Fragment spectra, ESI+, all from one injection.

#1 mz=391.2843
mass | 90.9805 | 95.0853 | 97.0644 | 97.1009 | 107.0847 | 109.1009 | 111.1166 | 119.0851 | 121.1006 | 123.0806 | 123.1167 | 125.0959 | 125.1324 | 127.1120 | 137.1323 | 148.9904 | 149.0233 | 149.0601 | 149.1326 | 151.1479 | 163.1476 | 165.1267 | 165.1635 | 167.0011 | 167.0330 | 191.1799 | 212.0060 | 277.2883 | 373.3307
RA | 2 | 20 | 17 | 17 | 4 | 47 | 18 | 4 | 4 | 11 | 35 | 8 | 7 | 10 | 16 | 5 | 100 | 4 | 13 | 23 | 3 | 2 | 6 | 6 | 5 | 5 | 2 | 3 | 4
assignment | - | C7H11+ | C6H9O+ | C7H13+ | C8H11+ | C8H13+ | C8H15+ | C9H11+ | - | C8H11O+ | C9H15+ | C8H13O+ | C9H17+ | C8H15O+ | C10H17+ | - | C8H5O3+ | C9H9O2+ | C11H17+ | C11H19+ | - | - | C12H21+ | - | C8H7O4+ | C14H23+ | - | - | -
Annotation: The ion is C24H39O4+. (p = 0.94). Retention time: 22.8 min.

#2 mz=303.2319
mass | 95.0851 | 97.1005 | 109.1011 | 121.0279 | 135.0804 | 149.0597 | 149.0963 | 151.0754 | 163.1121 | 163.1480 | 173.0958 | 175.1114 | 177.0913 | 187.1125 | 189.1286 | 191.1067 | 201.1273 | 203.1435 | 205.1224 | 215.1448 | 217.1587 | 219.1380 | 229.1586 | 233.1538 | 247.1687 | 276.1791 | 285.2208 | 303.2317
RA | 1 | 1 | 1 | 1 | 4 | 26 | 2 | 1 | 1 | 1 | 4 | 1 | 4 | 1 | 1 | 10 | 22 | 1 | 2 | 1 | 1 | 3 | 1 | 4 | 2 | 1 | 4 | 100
assignment | - | - | C8H13+ | - | C9H11O+ | C9H9O2+ | C10H13O+ | - | - | - | C12H13O+ | C12H15O+ | C11H13O2+ | - | - | C12H15O2+ | C14H17O+ | C14H19O+ | C13H17O2+ | - | C15H21O+ | C14H19O2+ | C16H21O+ | C15H21O2+ | C16H23O2+ | - | C20H29O+ | C20H31O2+ precursor
Annotation: The ion is C20H31O2+. (p = 0.99). Retention time: 23.9 min.

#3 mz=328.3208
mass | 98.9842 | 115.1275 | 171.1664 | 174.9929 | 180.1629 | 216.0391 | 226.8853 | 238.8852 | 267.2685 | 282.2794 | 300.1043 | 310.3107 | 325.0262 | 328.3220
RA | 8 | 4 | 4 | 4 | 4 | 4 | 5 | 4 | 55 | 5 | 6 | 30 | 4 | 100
assignment | - | - | - | - | - | - | - | - | C18H35O+ | C18H36NO+ | - | C20H40NO+ | - | C20H42NO2+ precursor
Annotation: The ion is C20H42NO2+. (p = 0.98). Retention time: 24.0 min.
Structure candidates for C20H41NO2 [M+H]+, most likely first: 6-(tetradecylamino)hexanoic acid, CCCCCCCCCCCCCCNCCCCCC(=O)O, p=16%; N,N-Dimethylsphingosine, CCCCCCCCCCCCCC=CC(O)C(CO)N(C)C, p=11%; NAE 18:0, CCCCCCCCCCCCCCCCCC(=O)NCCO, p=7%; something else, p=66%

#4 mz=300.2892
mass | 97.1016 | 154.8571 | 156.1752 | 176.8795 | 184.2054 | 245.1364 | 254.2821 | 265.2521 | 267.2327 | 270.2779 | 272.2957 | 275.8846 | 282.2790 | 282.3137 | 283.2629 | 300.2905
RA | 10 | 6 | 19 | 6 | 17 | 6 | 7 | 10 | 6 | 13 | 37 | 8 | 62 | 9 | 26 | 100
assignment | C7H13+ | - | C10H22N+ | - | C12H26N+ | - | - | C18H33O+ | - | C17H36NO+ | - | - | C18H36NO+ | - | C18H35O2+ | C18H38NO2+ precursor
Annotation: Ion C18H38NO2+, likely [M+H]+ of C18H37NO2; structure open. (p = 0.94). Retention time: 24.2 min.
Structure candidates for C18H37NO2 [M+H]+, most likely first: Palmitoylethanolamide, CCCCCCCCCCCCCCCC(=O)NCCO, p=30%; something else, p=70%

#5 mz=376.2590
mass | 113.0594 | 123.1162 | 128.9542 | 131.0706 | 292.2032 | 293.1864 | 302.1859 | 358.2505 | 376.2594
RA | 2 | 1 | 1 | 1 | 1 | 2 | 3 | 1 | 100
assignment | C6H9O2+ | C9H15+ | - | C6H11O3+ | C18H28O3+• | C16H25N2O3+ | C17H24N3O2+ | - | C21H34N3O3+ precursor
Annotation: Ion C21H34N3O3+, likely [M+H]+ of C21H33N3O3; structure open. (p = 0.90). Retention time: 24.2 min.
Structure candidates for C21H33N3O3 [M+H]+, most likely first: CC(C)(C)C(=O)Nc1cc(NC(=O)C(C)(C)C)cc(NC(=O)C(C)(C)C)c1, p=55%; N-[3,5-bis(2-methylbutanoylamino)phenyl]-2-methylbutanamide, CCC(C)C(=O)Nc1cc(NC(=O)C(C)CC)cc(NC(=O)C(C)CC)c1, p=10%; CC(C)(C)C(=O)Nc1ccc(NC(=O)C(C)(C)C)c(NC(=O)C(C)(C)C)c1, p=3%; something else, p=32%

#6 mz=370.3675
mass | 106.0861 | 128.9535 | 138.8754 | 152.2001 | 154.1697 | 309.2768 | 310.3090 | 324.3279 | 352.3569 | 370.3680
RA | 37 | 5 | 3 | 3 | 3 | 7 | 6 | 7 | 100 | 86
assignment | C4H12NO2+ | - | - | - | - | - | C20H40NO+ | - | C23H46NO+ | C23H48NO2+ precursor
Annotation: The ion is C23H48NO2+. (p = 1.00). Retention time: 24.3 min.

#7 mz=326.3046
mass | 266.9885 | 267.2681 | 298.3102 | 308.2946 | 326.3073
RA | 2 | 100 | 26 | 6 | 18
assignment | - | C18H35O+ | C19H40NO+ | C20H38NO+ | C20H40NO2+ precursor
Annotation: Ion C20H40NO2+, likely [M+H]+ of C20H39NO2; structure open. (p = 0.74). Retention time: 24.5 min.
Structure candidates for C20H39NO2 [M+H]+, most likely first: N-(2-oxoethyl)octadecanamide, CCCCCCCCCCCCCCCCCC(=O)NCC=O, p=26%; something else, p=74%

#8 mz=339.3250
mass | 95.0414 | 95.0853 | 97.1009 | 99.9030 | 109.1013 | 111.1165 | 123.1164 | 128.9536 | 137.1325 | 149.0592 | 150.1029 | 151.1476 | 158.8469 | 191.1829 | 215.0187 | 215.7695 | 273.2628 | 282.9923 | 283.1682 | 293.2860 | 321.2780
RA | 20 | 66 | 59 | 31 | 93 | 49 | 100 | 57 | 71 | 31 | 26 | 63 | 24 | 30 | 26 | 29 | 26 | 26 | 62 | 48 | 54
assignment | - | C7H11+ | C7H13+ | - | C8H13+ | C8H15+ | C9H15+ | - | C10H17+ | - | - | C11H19+ | - | - | - | - | - | - | - | - | -
Annotation: The ion is C22H43O2+. (p = 0.96). Retention time: 24.6 min.

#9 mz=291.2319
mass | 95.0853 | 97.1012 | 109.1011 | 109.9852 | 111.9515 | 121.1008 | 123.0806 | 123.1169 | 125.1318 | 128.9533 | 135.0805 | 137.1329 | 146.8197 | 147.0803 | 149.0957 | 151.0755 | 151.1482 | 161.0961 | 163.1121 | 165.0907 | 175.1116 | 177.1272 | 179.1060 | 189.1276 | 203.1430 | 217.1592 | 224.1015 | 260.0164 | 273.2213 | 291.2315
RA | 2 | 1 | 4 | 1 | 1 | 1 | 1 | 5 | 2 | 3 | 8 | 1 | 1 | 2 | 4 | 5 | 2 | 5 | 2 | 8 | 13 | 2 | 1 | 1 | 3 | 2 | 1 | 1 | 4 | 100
assignment | C7H11+ | C7H13+ | C8H13+ | - | - | C9H13+ | C8H11O+ | C9H15+ | C9H17+ | - | C9H11O+ | C10H17+ | - | C10H11O+ | C10H13O+ | C9H11O2+ | C11H19+ | C11H13O+ | C11H15O+ | C10H13O2+ | C12H15O+ | C12H17O+ | C11H15O2+ | C13H17O+ | C14H19O+ | C15H21O+ | - | - | C19H29O+ | C19H31O2+ precursor
Annotation: The ion is C19H31O2+. (p = 0.97). Retention time: 24.8 min.

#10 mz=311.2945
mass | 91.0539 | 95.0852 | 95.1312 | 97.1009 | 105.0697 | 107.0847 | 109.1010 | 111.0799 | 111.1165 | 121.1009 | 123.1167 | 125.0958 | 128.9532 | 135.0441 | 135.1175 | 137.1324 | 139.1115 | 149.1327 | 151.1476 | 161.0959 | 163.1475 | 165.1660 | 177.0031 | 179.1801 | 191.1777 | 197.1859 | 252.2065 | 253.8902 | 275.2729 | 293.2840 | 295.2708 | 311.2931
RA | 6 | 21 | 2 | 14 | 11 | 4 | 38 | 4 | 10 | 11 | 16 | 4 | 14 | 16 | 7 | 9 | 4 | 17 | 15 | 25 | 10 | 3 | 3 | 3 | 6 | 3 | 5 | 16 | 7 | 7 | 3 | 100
assignment | C7H7+ | C7H11+ | - | C7H13+ | C8H9+ | C8H11+ | C8H13+ | C7H11O+ | C8H15+ | C9H13+ | C9H15+ | C8H13O+ | - | - | C10H15+ | C10H17+ | C9H15O+ | C11H17+ | C11H19+ | - | C12H19+ | - | - | C13H23+ | - | - | - | - | C20H35+ | C20H37O+ | - | C20H39O2+ precursor
Annotation: Ion C20H39O2+, likely [M+H]+ of C20H38O2; structure open. (p = 0.78). Retention time: 24.8 min.

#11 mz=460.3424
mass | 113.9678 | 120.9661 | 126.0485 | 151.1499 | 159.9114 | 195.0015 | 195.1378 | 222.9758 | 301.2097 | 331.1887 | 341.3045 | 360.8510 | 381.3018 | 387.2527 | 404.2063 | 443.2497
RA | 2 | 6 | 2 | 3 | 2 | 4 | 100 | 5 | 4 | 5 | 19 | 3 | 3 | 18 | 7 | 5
assignment | - | - | - | - | - | - | C12H19O2+ | - | - | - | C21H41O3+ | - | - | C24H35O4+ | - | -
Annotation: The ion is C28H46NO4+. (p = 0.93). Retention time: 25.1 min.
Structure candidates for C28H42O4 [M+NH4]+, most likely first: CC(C)(C)c1cc(OOc2cc(C(C)(C)C)c(O)c(C(C)(C)C)c2)cc(C(C)(C)C)c1O, p=21%; something else, p=79%

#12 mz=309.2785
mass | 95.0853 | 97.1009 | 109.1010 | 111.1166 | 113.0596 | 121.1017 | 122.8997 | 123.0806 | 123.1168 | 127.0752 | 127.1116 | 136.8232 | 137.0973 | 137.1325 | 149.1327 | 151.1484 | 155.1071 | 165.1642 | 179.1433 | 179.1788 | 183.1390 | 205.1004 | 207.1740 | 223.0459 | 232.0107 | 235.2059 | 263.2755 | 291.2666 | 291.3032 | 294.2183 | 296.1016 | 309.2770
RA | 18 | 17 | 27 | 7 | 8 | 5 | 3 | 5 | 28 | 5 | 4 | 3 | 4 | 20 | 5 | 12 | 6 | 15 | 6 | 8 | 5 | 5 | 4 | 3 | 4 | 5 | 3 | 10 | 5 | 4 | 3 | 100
assignment | C7H11+ | C7H13+ | C8H13+ | C8H15+ | C6H9O2+ | C9H13+ | - | C8H11O+ | C9H15+ | C7H11O2+ | C8H15O+ | - | - | C10H17+ | C11H17+ | C11H19+ | C9H15O2+ | C12H21+ | C12H19O+ | C13H23+ | - | - | C14H23O+ | - | - | C16H27O+ | - | - | - | - | - | C20H37O2+ precursor
Annotation: The ion is C20H37O2+. (p = 1.00). Retention time: 25.7 min.

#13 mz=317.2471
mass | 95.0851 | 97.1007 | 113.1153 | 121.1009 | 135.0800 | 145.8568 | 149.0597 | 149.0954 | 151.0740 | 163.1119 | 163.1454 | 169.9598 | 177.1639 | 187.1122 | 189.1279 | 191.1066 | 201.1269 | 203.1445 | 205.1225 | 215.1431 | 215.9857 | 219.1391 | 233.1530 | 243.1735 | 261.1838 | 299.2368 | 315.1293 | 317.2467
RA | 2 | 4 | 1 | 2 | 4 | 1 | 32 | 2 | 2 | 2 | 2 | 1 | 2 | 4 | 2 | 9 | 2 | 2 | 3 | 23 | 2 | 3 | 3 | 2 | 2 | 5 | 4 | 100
assignment | C7H11+ | C7H13+ | - | C9H13+ | C9H11O+ | - | C9H9O2+ | C10H13O+ | - | C11H15O+ | - | - | C13H21+ | C13H15O+ | C13H17O+ | C12H15O2+ | C14H17O+ | - | C13H17O2+ | C15H19O+ | - | - | C15H21O2+ | C17H23O+ | C17H25O2+ | C21H31O+ | - | C21H33O2+ precursor
Annotation: The ion is C21H33O2+. (p = 0.98). Retention time: 25.7 min.

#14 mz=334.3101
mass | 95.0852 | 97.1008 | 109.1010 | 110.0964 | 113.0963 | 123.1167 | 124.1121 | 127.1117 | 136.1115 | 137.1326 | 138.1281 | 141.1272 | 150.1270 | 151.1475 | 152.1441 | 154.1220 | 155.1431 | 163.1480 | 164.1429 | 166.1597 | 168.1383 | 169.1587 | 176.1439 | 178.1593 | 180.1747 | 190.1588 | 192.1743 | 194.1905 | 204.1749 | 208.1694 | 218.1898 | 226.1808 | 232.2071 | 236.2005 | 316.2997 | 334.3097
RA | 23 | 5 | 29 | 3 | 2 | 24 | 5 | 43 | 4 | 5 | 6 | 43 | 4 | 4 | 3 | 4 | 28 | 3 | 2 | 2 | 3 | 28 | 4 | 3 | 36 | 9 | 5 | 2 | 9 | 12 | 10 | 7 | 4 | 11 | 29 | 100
assignment | C7H11+ | C7H13+ | C8H13+ | C7H12N+ | C7H13O+ | C9H15+ | C8H14N+ | C8H15O+ | C9H14N+ | C10H17+ | C9H16N+ | C9H17O+ | C10H16N+ | C11H19+ | C10H18N+ | C9H16NO+ | C10H19O+ | C12H19+ | C11H18N+ | C11H20N+ | C10H18NO+ | C11H21O+ | C12H18N+ | C12H20N+ | C12H22N+ | C13H20N+ | C13H22N+ | C13H24N+ | C14H22N+ | C13H22NO+ | C15H24N+ | - | - | C15H26NO+ | C22H38N+ | C22H40NO+ precursor
Annotation: The ion is C22H40NO+. (p = 0.96). Retention time: 25.8 min.

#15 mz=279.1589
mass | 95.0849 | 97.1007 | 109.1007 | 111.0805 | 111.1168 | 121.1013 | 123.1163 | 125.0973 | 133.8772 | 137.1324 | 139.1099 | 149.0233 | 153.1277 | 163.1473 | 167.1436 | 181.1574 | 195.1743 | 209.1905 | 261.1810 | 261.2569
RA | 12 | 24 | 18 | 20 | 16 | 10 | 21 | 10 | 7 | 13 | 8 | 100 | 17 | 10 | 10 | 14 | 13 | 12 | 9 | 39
assignment | C7H11+ | C7H13+ | C8H13+ | C7H11O+ | C8H15+ | C9H13+ | C9H15+ | - | - | C10H17+ | - | C8H5O3+ | C10H17O+ | C12H19+ | C11H19O+ | - | C13H23O+ | - | - | -
Annotation: Ion C16H23O4+, likely [M+H]+ of C16H22O4; structure open. Likely class: Benzene and substituted derivatives. (p = 0.96). Retention time: 26.2 min.
Structure candidates for C16H22O4 [M+H]+, most likely first: Dibutyl phthalate, CCCCOC(=O)c1ccccc1C(=O)OCCCC, p=15%; Diisobutyl phthalate, CC(C)COC(=O)c1ccccc1C(=O)OCC(C)C, p=9%; MEHP, CCCCC(CC)COC(=O)c1ccccc1C(=O)O, p=5%; something else, p=71%

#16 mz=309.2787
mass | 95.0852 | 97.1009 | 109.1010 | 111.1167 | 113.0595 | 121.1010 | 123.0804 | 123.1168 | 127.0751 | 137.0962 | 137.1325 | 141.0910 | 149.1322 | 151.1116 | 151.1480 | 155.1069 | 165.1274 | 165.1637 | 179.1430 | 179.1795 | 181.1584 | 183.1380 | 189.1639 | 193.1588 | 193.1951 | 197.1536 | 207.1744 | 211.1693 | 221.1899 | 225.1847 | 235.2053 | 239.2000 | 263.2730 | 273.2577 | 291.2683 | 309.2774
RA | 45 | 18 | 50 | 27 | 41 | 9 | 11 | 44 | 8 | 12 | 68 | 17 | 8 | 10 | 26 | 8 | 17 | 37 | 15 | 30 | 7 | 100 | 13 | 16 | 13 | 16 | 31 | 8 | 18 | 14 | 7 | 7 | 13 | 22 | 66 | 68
assignment | C7H11+ | C7H13+ | C8H13+ | C8H15+ | C6H9O2+ | C9H13+ | C8H11O+ | C9H15+ | C7H11O2+ | C9H13O+ | C10H17+ | C8H13O2+ | C11H17+ | C10H15O+ | C11H19+ | C9H15O2+ | C11H17O+ | C12H21+ | C12H19O+ | C13H23+ | C12H21O+ | C11H19O2+ | - | C13H21O+ | C14H25+ | C12H21O2+ | C14H23O+ | C13H23O2+ | C15H25O+ | C14H25O2+ | C16H27O+ | C15H27O2+ | C19H35+ | C20H33+ | C20H35O+ | C20H37O2+ precursor
Annotation: The ion is C20H37O2+. (p = 1.00). Retention time: 26.7 min.

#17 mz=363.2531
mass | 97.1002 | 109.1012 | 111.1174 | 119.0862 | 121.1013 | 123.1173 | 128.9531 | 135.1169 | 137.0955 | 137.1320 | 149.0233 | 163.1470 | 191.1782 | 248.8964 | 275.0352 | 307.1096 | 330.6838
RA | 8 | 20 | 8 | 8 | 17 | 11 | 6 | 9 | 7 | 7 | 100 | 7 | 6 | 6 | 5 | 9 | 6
assignment | C7H13+ | C8H13+ | C8H15+ | C9H11+ | C9H13+ | C9H15+ | - | C10H15+ | C9H13O+ | C10H17+ | C8H5O3+ | C12H19+ | - | - | - | - | -
Annotation: Ion C22H35O4+, likely [M+H]+ of C22H34O4; structure open. (p = 0.94). Retention time: 26.7 min.

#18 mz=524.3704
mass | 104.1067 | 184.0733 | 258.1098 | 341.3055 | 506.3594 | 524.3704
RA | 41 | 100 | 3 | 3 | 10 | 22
assignment | C5H14NO+ | C5H15NO4P+ | - | - | C26H53NO6P+ | C26H55NO7P+ precursor
Annotation: Lipid: LPC 18:0 (C26H54NO7P, [M+H]+). Retention time: 27.0 min.

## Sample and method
Sample origin: Homo sapiens
MS platform: LTQ Orbitrap Velos
Study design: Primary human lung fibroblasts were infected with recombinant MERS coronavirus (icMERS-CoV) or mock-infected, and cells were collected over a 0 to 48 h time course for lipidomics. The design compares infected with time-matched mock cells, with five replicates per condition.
Treatment: mock infection (no virus)
Time: 0 h
Material: primary lung fibroblasts
Method: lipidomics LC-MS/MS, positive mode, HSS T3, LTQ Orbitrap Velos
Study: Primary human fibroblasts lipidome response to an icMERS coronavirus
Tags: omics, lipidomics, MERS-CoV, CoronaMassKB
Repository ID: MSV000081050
